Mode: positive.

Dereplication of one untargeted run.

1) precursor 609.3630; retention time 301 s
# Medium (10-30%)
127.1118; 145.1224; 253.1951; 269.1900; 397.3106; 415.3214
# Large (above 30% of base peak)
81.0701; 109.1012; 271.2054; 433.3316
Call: The ion is C33H53O10+. Likely class: Steroids and steroid derivatives. Estimated probability 0.95.
Peak formulas, by exact mass: 81.0701: C6H9+; 109.1012: C8H13+; 127.1118: C8H15O+; 145.1224: C8H17O2+; 253.1951: C19H25+; 269.1900: C19H25O+; 271.2054: C19H27O+; 397.3106: C27H41O2+; 415.3214: C27H43O3+ (loss of C6H10O7); 433.3316: C27H45O4+ (loss of C6H8O6)

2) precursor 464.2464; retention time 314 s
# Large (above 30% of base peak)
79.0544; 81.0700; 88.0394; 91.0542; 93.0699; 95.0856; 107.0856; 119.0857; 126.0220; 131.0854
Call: Best ion formula, uncertain: C25H38NO5S+. Estimated probability 0.53.
Peak formulas, by exact mass: 79.0544: C6H7+; 81.0700: C6H9+; 88.0394: C3H6NO2+; 91.0542: C7H7+; 93.0699: C7H9+; 95.0856: C7H11+; 107.0856: C8H11+; 119.0857: C9H11+; 126.0220: C2H8NO3S+; 131.0854: C10H11+

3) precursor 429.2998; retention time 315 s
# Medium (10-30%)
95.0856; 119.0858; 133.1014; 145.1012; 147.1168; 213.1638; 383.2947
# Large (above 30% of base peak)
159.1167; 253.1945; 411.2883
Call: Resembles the [M+H-2H2O]+ spectrum of Anhydroscymnol (CC(CCC1OCC1CO)C1CCC2C3C(O)CC4CC(O)CCC4(C)C3CC(O)C12C, m/z 415.3207); the precursor differs by +O -H2. That gives C27H41O4+. The formula is firmer than the structure.
Peak formulas, by exact mass: 119.0858: C9H11+; 133.1014: C10H13+; 145.1012: C11H13+; 147.1168: C11H15+; 159.1167: C12H15+; 213.1638: C16H21+; 253.1945: C19H25+ (loss of C8H16O4); 411.2883: C27H39O3+ (loss of H2O)

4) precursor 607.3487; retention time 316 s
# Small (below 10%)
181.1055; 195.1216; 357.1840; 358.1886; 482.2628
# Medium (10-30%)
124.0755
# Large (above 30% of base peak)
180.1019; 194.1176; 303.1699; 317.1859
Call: C34H47N4O6+; most likely C34H46N4O6 as [M+H]+. No structure assigned. Likely class: Tetrapyrroles and derivatives. Estimated probability 0.96.
Peak formulas, by exact mass: 124.0755: C7H10NO+; 180.1019: C10H14NO2+; 194.1176: C11H16NO2+; 303.1699: C17H23N2O3+; 317.1859: C18H25N2O3+; 357.1840: C25H25O2+

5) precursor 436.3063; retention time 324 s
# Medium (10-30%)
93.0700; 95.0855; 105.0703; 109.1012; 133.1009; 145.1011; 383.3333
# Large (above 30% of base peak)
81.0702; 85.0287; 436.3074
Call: [M+H]+ of CAR 18:4;O, C25H41NO5 (rule-based lipid annotation).
Peak formulas, by exact mass: 81.0702: C6H9+; 85.0287: C4H5O2+; 93.0700: C7H9+; 95.0855: C7H11+; 105.0703: C8H9+; 109.1012: C8H13+; 133.1009: C10H13+; 145.1011: C11H13+; 436.3074: precursor

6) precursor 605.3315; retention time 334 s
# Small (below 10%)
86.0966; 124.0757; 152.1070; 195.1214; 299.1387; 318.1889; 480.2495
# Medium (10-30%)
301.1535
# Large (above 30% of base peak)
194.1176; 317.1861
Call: C34H45N4O6+; most likely C34H44N4O6 as [M+H]+. No structure assigned. Likely class: Tetrapyrroles and derivatives. Estimated probability 0.98.
Peak formulas, by exact mass: 124.0757: C7H10NO+; 194.1176: C11H16NO2+; 299.1387: C17H19N2O3+; 301.1535: C17H21N2O3+; 317.1861: C18H25N2O3+; 480.2495: C27H34N3O5+ (loss of C7H11NO)

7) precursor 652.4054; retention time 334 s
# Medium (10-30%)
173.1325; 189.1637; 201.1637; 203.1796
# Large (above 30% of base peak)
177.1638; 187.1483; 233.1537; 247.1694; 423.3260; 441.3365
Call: C35H58NO10+; most likely C35H54O10 as [M+NH4]+. No structure assigned. Estimated probability 0.98.
Peak formulas, by exact mass: 173.1325: C13H17+; 177.1638: C13H21+; 187.1483: C14H19+; 189.1637: C14H21+; 201.1637: C15H21+; 203.1796: C15H23+; 233.1537: C15H21O2+; 247.1694: C16H23O2+; 423.3260: C29H43O2+; 441.3365: C29H45O3+

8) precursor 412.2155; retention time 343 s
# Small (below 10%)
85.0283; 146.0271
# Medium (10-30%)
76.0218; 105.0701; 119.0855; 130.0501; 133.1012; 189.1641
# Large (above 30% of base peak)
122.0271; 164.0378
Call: C21H34NO5S+; most likely C21H33NO5S as [M+H]+. No structure assigned. Likely class: Carboxylic acids and derivatives. Estimated probability 0.93.
Ranked candidates for C21H33NO5S [M+H]+: CCCCCCCC=CC=CC=CC(CC(=O)O)SCC(NC(C)=O)C(=O)O (in silico) 14%; CCCCCC=CC=CC=CC(CCCC(=O)O)SCC(NC(C)=O)C(=O)O (in silico) 3%; none of these 83%
Peak formulas, by exact mass: 76.0218: C2H6NS+; 85.0283: C4H5O2+; 105.0701: C8H9+; 119.0855: C9H11+; 122.0271: C3H8NO2S+; 130.0501: C5H8NO3+; 133.1012: C10H13+; 146.0271: C5H8NO2S+; 164.0378: C5H10NO3S+; 189.1641: C14H21+

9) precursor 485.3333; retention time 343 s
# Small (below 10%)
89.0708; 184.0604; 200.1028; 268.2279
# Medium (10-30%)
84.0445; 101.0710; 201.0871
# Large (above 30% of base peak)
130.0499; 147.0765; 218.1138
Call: C24H45N4O6+; most likely C24H44N4O6 as [M+H]+. No structure assigned. Estimated probability 0.96.
Ranked candidates for C24H44N4O6 [M+H]+: CCCCCCCCCCCCCC(=O)NCC(=O)NC(C)C(=O)NC(CCC(N)=O)C(=O)O 49%; none of these 51%
Peak formulas, by exact mass: 84.0445: C4H6NO+; 89.0708: C3H9N2O+; 101.0710: C4H9N2O+; 130.0499: C5H8NO3+; 147.0765: C5H11N2O3+; 184.0604: C8H10NO4+; 200.1028: C8H14N3O3+; 201.0871: C8H13N2O4+; 218.1138: C8H16N3O4+; 268.2279: C16H30NO2+

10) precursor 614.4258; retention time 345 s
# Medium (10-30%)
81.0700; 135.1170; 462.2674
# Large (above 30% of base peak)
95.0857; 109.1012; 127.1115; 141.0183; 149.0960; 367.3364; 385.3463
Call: The ion is C33H60NO9+. Likely class: Steroids and steroid derivatives. Estimated probability 0.95.
Peak formulas, by exact mass: 81.0700: C6H9+; 95.0857: C7H11+; 109.1012: C8H13+; 127.1115: C8H15O+; 135.1170: C10H15+; 141.0183: C6H5O4+; 149.0960: C10H13O+; 385.3463: C27H45O+

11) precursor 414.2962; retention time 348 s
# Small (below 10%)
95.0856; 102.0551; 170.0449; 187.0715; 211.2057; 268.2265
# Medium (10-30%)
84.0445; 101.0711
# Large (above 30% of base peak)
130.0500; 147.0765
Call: C21H40N3O5+; most likely C21H39N3O5 as [M+H]+. No structure assigned. Likely class: Carboxylic acids and derivatives. Estimated probability 0.95.
Ranked candidates for C21H39N3O5 [M+H]+: CCCCCCCCCCCCCC(=O)NC(CCC(N)=O)C(=O)NCC(=O)O (in silico) 9%; CCCCCCCCCCCCCC(=O)NCC(=O)NC(CCC(N)=O)C(=O)O (in silico) 8%; none of these 83%
Peak formulas, by exact mass: 84.0445: C4H6NO+; 95.0856: C7H11+; 101.0711: C4H9N2O+; 102.0551: C4H8NO2+; 130.0500: C5H8NO3+; 147.0765: C5H11N2O3+; 170.0449: C7H8NO4+; 187.0715: C7H11N2O4+; 211.2057: C14H27O+; 268.2265: C16H30NO2+ (loss of C5H10N2O3)

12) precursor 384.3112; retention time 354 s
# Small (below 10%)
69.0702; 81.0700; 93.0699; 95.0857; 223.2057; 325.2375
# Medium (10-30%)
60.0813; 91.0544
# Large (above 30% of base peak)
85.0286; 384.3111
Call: Fragments are those of a acylcarnitine. Mass fits CAR 15:1, C22H41NO4, as [M+H]+.
Peak formulas, by exact mass: 60.0813: C3H10N+; 69.0702: C5H9+; 81.0700: C6H9+; 85.0286: C4H5O2+; 91.0544: C7H7+; 93.0699: C7H9+; 95.0857: C7H11+; 223.2057: C15H27O+ (loss of C7H15NO3); 325.2375: C19H33O4+ (loss of C3H9N); 384.3111: precursor

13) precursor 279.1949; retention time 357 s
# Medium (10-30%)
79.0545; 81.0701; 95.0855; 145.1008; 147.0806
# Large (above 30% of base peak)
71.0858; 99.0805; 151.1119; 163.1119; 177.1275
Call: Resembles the [M+H]+ spectrum of FA 18:3;O (m/z 295.2268); the precursor differs by -CH4. Ion C17H27O3+, neutral C17H26O3. Treat the relationship as a lead only.
Peak formulas, by exact mass: 71.0858: C5H11+; 79.0545: C6H7+; 81.0701: C6H9+ (loss of C11H18O3); 95.0855: C7H11+ (loss of C10H16O3); 99.0805: C6H11O+ (loss of C11H16O2); 145.1008: C11H13+ (loss of C6H14O3); 147.0806: C10H11O+ (loss of C7H16O2); 151.1119: C10H15O+ (loss of C7H12O2); 163.1119: C11H15O+ (loss of C6H12O2); 177.1275: C12H17O+ (loss of C5H10O2)

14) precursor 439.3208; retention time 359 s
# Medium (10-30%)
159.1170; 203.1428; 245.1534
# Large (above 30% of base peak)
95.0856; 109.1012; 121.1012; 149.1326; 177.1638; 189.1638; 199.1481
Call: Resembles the [M+H-H2O]+ spectrum of 3-Hydroxy-11-ursen-28,13-olide (CC1CCC23CCC4(C)C5(C)CCC6C(C)(C)C(O)CCC6(C)C5C=CC4(OC2=O)C3C1C, m/z 437.3414); the precursor differs by +O -CH2. That gives C29H43O3+. The link is tentative.
Peak formulas, by exact mass: 95.0856: C7H11+; 109.1012: C8H13+; 121.1012: C9H13+; 149.1326: C11H17+; 159.1170: C12H15+; 177.1638: C13H21+; 189.1638: C14H21+; 199.1481: C15H19+; 203.1428: C14H19O+

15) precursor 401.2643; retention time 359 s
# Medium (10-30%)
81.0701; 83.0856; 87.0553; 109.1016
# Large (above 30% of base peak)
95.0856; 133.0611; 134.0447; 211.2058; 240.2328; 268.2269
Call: C20H37N2O6+; most likely C20H36N2O6 as [M+H]+. No structure assigned. Likely class: Carboxylic acids and derivatives. Estimated probability 0.98.
Ranked candidates for C20H36N2O6 [M+H]+: CCCCCCCCCCCCCC(=O)NCC(=O)NC(CC(=O)O)C(=O)O (in silico) 14%; CCCCCCCCCCCCCC(=O)NC(CC(=O)O)C(=O)NCC(=O)O (in silico) 4%; none of these 82%
Peak formulas, by exact mass: 81.0701: C6H9+; 83.0856: C6H11+; 87.0553: C3H7N2O+; 95.0856: C7H11+; 109.1016: C8H13+; 133.0611: C4H9N2O3+; 134.0447: C4H8NO4+; 211.2058: C14H27O+ (loss of C6H10N2O5); 240.2328: C15H30NO+ (loss of C5H7NO5); 268.2269: C16H30NO2+ (loss of C4H7NO4)

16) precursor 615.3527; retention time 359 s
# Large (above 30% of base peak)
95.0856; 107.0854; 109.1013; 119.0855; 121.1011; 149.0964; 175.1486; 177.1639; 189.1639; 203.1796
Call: Best ion formula, uncertain: C35H51O9+. Estimated probability 0.70.
Peak formulas, by exact mass: 95.0856: C7H11+; 107.0854: C8H11+; 109.1013: C8H13+; 119.0855: C9H11+; 121.1011: C9H13+; 149.0964: C10H13O+; 175.1486: C13H19+; 177.1639: C13H21+; 189.1639: C14H21+; 203.1796: C15H23+

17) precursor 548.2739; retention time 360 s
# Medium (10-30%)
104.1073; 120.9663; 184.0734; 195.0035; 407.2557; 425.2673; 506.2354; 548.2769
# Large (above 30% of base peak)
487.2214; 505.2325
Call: The ion is C27H44NNaO7P+. Likely class: Glycerophospholipids. Estimated probability 0.96.
Peak formulas, by exact mass: 104.1073: C5H14NO+; 195.0035: C3H9NaO6P+; 407.2557: C25H36NaO3+ (loss of C2H8NO4P); 487.2214: C25H37NaO6P+ (loss of C2H7NO); 505.2325: C25H39NaO7P+ (loss of C2H5N); 548.2769: precursor

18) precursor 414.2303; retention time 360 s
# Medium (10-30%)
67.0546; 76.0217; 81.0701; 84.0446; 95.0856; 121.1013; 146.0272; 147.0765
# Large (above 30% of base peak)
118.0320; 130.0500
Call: Best ion formula, uncertain: C21H36NO5S+. Likely class: Carboxylic acids and derivatives. Estimated probability 0.60.
Peak formulas, by exact mass: 67.0546: C5H7+; 76.0217: C2H6NS+; 81.0701: C6H9+; 84.0446: C4H6NO+; 95.0856: C7H11+; 118.0320: C4H8NOS+; 121.1013: C9H13+; 130.0500: C5H8NO3+; 146.0272: C5H8NO2S+

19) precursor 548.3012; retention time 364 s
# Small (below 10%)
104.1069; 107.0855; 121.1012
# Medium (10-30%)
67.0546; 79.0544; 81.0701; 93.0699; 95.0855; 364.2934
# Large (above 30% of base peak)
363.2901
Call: The ion is C26H47NO9P+. Likely class: Glycerophospholipids. Estimated probability 0.93.
Peak formulas, by exact mass: 67.0546: C5H7+; 79.0544: C6H7+; 81.0701: C6H9+; 93.0699: C7H9+; 95.0855: C7H11+; 104.1069: C5H14NO+; 107.0855: C8H11+; 121.1012: C9H13+; 363.2901: C23H39O3+ (loss of C3H8NO6P)

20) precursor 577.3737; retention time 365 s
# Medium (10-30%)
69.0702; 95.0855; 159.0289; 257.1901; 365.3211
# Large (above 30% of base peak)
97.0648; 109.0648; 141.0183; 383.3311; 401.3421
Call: C33H53O8+; most likely C33H52O8 as [M+H]+. No structure assigned. Likely class: Steroids and steroid derivatives. Estimated probability 0.92.
Peak formulas, by exact mass: 69.0702: C5H9+; 95.0855: C7H11+; 97.0648: C6H9O+; 109.0648: C7H9O+; 141.0183: C6H5O4+; 159.0289: C6H7O5+; 257.1901: C18H25O+; 365.3211: C27H41+; 383.3311: C27H43O+ (loss of C6H10O7); 401.3421: C27H45O2+ (loss of C6H8O6)

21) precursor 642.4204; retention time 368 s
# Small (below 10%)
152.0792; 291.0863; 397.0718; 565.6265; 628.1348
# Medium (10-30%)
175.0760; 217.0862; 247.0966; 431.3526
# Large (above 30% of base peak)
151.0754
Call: C34H60NO10+; most likely C34H56O10 as [M+NH4]+. No structure assigned. Likely class: Prenol lipids. Estimated probability 0.95.
Peak formulas, by exact mass: 151.0754: C9H11O2+; 175.0760: C11H11O2+; 217.0862: C13H13O3+; 247.0966: C14H15O4+; 291.0863: C15H15O6+; 431.3526: C28H47O3+

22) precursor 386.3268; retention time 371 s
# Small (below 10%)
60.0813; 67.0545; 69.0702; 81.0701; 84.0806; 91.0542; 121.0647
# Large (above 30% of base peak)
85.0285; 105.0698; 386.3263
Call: The ion is C22H44NO4+. Likely class: Fatty Acyls. Estimated probability 1.00.
Peak formulas, by exact mass: 60.0813: C3H10N+; 67.0545: C5H7+; 81.0701: C6H9+; 85.0285: C4H5O2+; 91.0542: C7H7+; 105.0698: C8H9+; 386.3263: precursor

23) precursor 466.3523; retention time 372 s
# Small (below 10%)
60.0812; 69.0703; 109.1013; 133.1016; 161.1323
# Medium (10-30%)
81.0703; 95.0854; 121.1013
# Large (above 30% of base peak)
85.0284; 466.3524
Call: [M+H]+ of CAR 20:3;O, C27H47NO5 (rule-based lipid annotation).
Peak formulas, by exact mass: 60.0812: C3H10N+; 69.0703: C5H9+; 81.0703: C6H9+; 85.0284: C4H5O2+; 95.0854: C7H11+; 109.1013: C8H13+; 121.1013: C9H13+; 133.1016: C10H13+; 161.1323: C12H17+; 466.3524: precursor

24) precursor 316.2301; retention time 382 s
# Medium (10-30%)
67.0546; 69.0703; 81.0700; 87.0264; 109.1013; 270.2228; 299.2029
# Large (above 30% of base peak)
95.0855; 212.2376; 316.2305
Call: C17H34NO2S+; most likely C17H33NO2S as [M+H]+. No structure assigned. Estimated probability 0.94.
Ranked candidates for C17H33NO2S [M+H]+: 2-tridecyl-1,3-thiazolidine-4-carboxylic acid, CCCCCCCCCCCCCC1NC(C(=O)O)CS1 42%; none of these 58%
Peak formulas, by exact mass: 67.0546: C5H7+; 69.0703: C5H9+; 81.0700: C6H9+; 87.0264: C4H7S+; 95.0855: C7H11+; 109.1013: C8H13+; 212.2376: C14H30N+ (loss of C3H4O2S); 299.2029: C17H31O2S+ (loss of NH3); 316.2305: precursor

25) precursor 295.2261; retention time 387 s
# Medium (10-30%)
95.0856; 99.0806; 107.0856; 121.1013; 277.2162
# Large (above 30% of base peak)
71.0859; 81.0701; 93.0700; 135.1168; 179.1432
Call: [M+H]+ of FA 18:3;O, C18H30O3; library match, given at the level the spectrum supports.
Peak formulas, by exact mass: 71.0859: C5H11+; 81.0701: C6H9+; 93.0700: C7H9+; 95.0856: C7H11+; 99.0806: C6H11O+ (loss of C12H20O2); 107.0856: C8H11+ (loss of C10H20O3); 121.1013: C9H13+ (loss of C9H18O3); 135.1168: C10H15+ (loss of C8H16O3); 179.1432: C12H19O+ (loss of C6H12O2); 277.2162: C18H29O2+ (loss of H2O)

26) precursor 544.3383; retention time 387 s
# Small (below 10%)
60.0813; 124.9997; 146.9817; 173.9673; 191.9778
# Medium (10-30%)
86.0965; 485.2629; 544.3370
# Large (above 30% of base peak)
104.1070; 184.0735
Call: [M+Na]+ of LPC 18:1, C26H52NO7P. Another ion of the same compound would help confirm this. Estimated probability 0.91.
Peak formulas, by exact mass: 86.0965: C5H12N+; 104.1070: C5H14NO+; 146.9817: C2H5NaO4P+; 485.2629: C23H43NaO7P+ (loss of C3H9N); 544.3370: precursor

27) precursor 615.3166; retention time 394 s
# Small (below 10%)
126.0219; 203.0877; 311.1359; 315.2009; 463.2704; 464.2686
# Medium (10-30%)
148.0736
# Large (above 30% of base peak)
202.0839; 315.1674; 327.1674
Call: C33H44N4NaO6+; most likely C33H44N4O6 as [M+Na]+. No structure assigned. Estimated probability 0.97.
Ranked candidates for C33H44N4O6 [M+Na]+: C=CC1=C(C)C(Cc2[nH]c(CC3=C(CCC(=O)O)C(C)C(=CC4NC(=O)C(C)C4CC)N3)c(CCC(=O)O)c2C)NC1=O 14%; none of these 86%
Peak formulas, by exact mass: 148.0736: C7H11NNaO+; 202.0839: C10H13NNaO2+; 315.2009: C12H28N4NaO4+

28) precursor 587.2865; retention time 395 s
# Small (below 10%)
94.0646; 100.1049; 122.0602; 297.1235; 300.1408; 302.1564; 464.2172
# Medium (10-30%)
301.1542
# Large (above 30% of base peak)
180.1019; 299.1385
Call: C33H39N4O6+; most likely C33H38N4O6 as [M+H]+. No structure assigned. Likely class: Tetrapyrroles and derivatives. Estimated probability 0.98.
Ranked candidates for C33H38N4O6 [M+H]+: C=CC1=C(C)C(=Cc2[nH]c(Cc3[nH]c(CC4NC(=O)C(C)=C4C=C)c(C)c3CCC(=O)O)c(CCC(=O)O)c2C)NC1=O 44%; none of these 56%
Peak formulas, by exact mass: 180.1019: C10H14NO2+; 299.1385: C17H19N2O3+; 301.1542: C17H21N2O3+; 464.2172: C26H30N3O5+ (loss of C7H9NO)

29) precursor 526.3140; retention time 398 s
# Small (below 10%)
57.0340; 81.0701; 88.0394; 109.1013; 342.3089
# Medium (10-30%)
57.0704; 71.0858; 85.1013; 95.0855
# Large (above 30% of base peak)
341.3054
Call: The ion is C24H49NO9P+. Likely class: Glycerophospholipids. Estimated probability 1.00.
Peak formulas, by exact mass: 57.0340: C3H5O+; 57.0704: C4H9+; 71.0858: C5H11+; 81.0701: C6H9+; 85.1013: C6H13+; 88.0394: C3H6NO2+; 95.0855: C7H11+; 109.1013: C8H13+; 341.3054: C21H41O3+ (loss of C3H8NO6P)

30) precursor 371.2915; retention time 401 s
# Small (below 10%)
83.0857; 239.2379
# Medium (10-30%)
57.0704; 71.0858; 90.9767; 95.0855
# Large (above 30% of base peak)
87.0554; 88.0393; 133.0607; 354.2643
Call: [M+H]+ of C20H38N2O4; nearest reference C(N)(=O)CC(NC(=O)CCCCCCCCCCCCCCC)C(=O)O, or a close isomer. Branching and double-bond position are not determined by this spectrum.
Peak formulas, by exact mass: 57.0704: C4H9+; 71.0858: C5H11+; 83.0857: C6H11+; 87.0554: C3H7N2O+; 88.0393: C3H6NO2+; 95.0855: C7H11+; 133.0607: C4H9N2O3+

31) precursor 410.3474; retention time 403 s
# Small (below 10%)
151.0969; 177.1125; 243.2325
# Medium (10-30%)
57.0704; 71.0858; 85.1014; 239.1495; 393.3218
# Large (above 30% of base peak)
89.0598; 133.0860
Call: C21H48NO6+; most likely C21H44O6 as [M+NH4]+. No structure assigned. Likely class: Organooxygen compounds. Estimated probability 0.99.
Ranked candidates for C21H44O6 [M+NH4]+: 2-[2-[2-[2-(2-undecoxyethoxy)ethoxy]ethoxy]ethoxy]ethanol, CCCCCCCCCCCOCCOCCOCCOCCOCCO 56%; CC(C)CCCCCCCCOCCOCCOCCOCCOCCO 6%; CCCCCCCC(C)CCOCCOCCOCCOCCOCCO 5%; CCC(C)CCCCCCCOCCOCCOCCOCCOCCO 5%; none of these 28%
Peak formulas, by exact mass: 57.0704: C4H9+; 71.0858: C5H11+; 85.1014: C6H13+; 239.1495: C10H23O6+ (loss of C11H25N); 393.3218: C21H45O6+ (loss of NH3)

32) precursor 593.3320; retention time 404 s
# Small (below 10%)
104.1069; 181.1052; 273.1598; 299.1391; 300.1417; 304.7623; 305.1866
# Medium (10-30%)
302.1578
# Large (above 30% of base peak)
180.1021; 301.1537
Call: The ion is C33H45N4O6+. Likely class: Tetrapyrroles and derivatives. Estimated probability 1.00.
Peak formulas, by exact mass: 104.1069: C5H14NO+; 180.1021: C10H14NO2+; 273.1598: C16H21N2O2+; 299.1391: C17H19N2O3+; 301.1537: C17H21N2O3+; 305.1866: C17H25N2O3+

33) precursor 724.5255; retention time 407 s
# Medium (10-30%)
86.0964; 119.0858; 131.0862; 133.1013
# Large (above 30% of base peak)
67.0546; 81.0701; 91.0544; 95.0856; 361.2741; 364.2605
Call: The ion is C41H75NO7P+. Estimated probability 1.00.
Peak formulas, by exact mass: 67.0546: C5H7+; 81.0701: C6H9+; 86.0964: C5H12N+; 91.0544: C7H7+; 95.0856: C7H11+; 119.0858: C9H11+; 131.0862: C10H11+; 133.1013: C10H13+; 361.2741: C23H37O3+; 364.2605: C18H39NO4P+

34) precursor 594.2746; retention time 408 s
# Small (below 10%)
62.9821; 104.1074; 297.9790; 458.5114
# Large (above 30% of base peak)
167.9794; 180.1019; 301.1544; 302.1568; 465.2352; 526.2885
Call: Unassigned.

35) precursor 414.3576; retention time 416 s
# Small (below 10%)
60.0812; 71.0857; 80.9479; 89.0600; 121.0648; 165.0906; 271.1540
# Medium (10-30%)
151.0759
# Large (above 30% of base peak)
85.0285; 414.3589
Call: The ion is C24H48NO4+. Likely class: Fatty Acyls. Estimated probability 0.99.
Peak formulas, by exact mass: 60.0812: C3H10N+; 85.0285: C4H5O2+; 121.0648: C8H9O+; 151.0759: C9H11O2+; 414.3589: precursor

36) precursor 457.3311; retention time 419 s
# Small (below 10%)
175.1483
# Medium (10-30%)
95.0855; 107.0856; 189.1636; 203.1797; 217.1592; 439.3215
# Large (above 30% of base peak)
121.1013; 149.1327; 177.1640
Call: The ion is C29H45O4+. Estimated probability 1.00.
Peak formulas, by exact mass: 95.0855: C7H11+; 107.0856: C8H11+; 121.1013: C9H13+; 149.1327: C11H17+; 175.1483: C13H19+; 177.1640: C13H21+; 189.1636: C14H21+; 203.1797: C15H23+; 217.1592: C15H21O+; 439.3215: C29H43O3+ (loss of H2O)

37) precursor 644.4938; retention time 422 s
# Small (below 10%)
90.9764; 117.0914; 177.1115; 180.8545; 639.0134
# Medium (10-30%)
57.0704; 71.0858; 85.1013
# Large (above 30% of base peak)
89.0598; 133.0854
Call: C32H70NO11+; most likely C32H66O11 as [M+NH4]+. No structure assigned. Likely class: Organooxygen compounds. Estimated probability 0.97.
Ranked candidates for C32H66O11 [M+NH4]+: CCCCCCCCCCCCOCCOCCOCCOCCOCCOCCOCCOCCOCCOCCO 53%; none of these 47%
Peak formulas, by exact mass: 57.0704: C4H9+; 71.0858: C5H11+; 85.1013: C6H13+; 89.0598: C4H9O2+; 117.0914: C6H13O2+; 133.0854: C6H13O3+; 177.1115: C8H17O4+

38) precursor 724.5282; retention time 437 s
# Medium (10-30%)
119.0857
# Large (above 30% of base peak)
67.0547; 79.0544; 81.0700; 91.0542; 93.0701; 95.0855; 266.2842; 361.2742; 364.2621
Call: The ion is C41H75NO7P+. Likely class: Glycerophospholipids. Estimated probability 1.00.
Peak formulas, by exact mass: 67.0547: C5H7+; 79.0544: C6H7+; 81.0700: C6H9+; 91.0542: C7H7+; 93.0701: C7H9+; 95.0855: C7H11+; 119.0857: C9H11+; 266.2842: C18H36N+; 361.2742: C23H37O3+
